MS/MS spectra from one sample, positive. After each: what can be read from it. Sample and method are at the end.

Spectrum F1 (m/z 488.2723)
• 56.050 [1088] = C3H6N+
• 70.065 [1945] = C4H8N+
• 72.081 [1107] = C4H10N+
• 83.061 [669] = C4H7N2+
• 84.045 [3435] = C4H6NO+
• 84.081 [1137] = C5H10N+
• 86.096 [7798] = C5H12N+
• 101.071 [6099] = C4H9N2O+
• 104.071 [4468] = C4H10NO2+
• 122.081 [9922] = C4H12NO3+
• 129.102 [1010] = C6H13N2O+
• 132.102 [2142] = C6H14NO2+
• 141.102 [1176] = C7H13N2O+
• 156.101 [837] = C8H14NO2+
• 183.113 [1236] = C9H15N2O2+
• 197.129 [2295] = C10H17N2O2+
• 201.123 [10000] = C9H17N2O3+
• 229.118 [2377] = C10H17N2O4+
• 242.150 [6807] = C11H20N3O3+
• 243.134 [4697] = C11H19N2O4+
• 260.160 [2074] = C11H22N3O4+
• 288.113 [671]
Call: Ion C21H38N5O8+, likely [M+H]+ of C21H37N5O8; structure open. Estimated probability 0.93. Observed at 175 s.

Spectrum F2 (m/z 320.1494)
• 56.050 [836] = C3H6N+
• 57.034 [2534] = C3H5O+
• 60.056 [1208]
• 70.065 [1401] = C4H8N+
• 80.013 [1283] = C4H2NO+
• 86.096 [1587] = C5H12N+
• 104.070 [1870] = C4H10NO2+
• 132.065 [4534] = C5H10NO3+ (loss of C12H12O2)
• 133.101 [2463] = C10H13+ (loss of C7H9NO5)
• 135.080 [1727] = C9H11O+ (loss of C8H11NO4)
• 136.039 [1349] = C7H6NO2+ (loss of C10H16O3)
• 136.088 [1874] = C9H12O+•
• 150.091 [1106] = C9H12NO+ (loss of C8H10O4)
• 160.060 [9067] = C6H10NO4+ (loss of C11H12O)
• 161.096 [4834] = C11H13O+ (loss of C6H9NO4)
• 173.095 [795]
• 188.107 [2086] = C12H14NO+ (loss of C5H8O4)
• 216.102 [2184] = C13H14NO2+ (loss of C4H8O3)
• 272.128 [1263] = C16H18NO3+ (loss of CH4O2)
• 292.153 [812] = C16H22NO4+ (loss of CO)
• 302.139 [4014] = C17H20NO4+ (loss of H2O)
• 320.150 [10000] = precursor
Call: Composition C17H22NO5+; not identified further. Estimated probability 0.93. Observed at 173 s.

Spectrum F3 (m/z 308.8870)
• 60.045 [1398] = C2H6NO+
• 94.029 [629]
• 211.958 [569]
• 223.871 [341] = C4H4Br2N+ (loss of C3H3NO2)
• 249.850 [6445] = C5H2Br2NO+ (loss of C2H5NO)
• 290.876 [1592] = C7H5Br2N2O+ (loss of H2O)
• 308.887 [10000] = precursor
Call: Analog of Mukanadin C (O=C1NCC(O)n2cc(Br)cc21); mass difference +77.9105, +Br -H. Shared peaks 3, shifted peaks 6. So [M+H]+ of C7H6Br2N2O2. The link is tentative. Observed at 185 s.

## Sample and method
Source given for the study: environmental samples
Instrument: Q Exactive
Preparation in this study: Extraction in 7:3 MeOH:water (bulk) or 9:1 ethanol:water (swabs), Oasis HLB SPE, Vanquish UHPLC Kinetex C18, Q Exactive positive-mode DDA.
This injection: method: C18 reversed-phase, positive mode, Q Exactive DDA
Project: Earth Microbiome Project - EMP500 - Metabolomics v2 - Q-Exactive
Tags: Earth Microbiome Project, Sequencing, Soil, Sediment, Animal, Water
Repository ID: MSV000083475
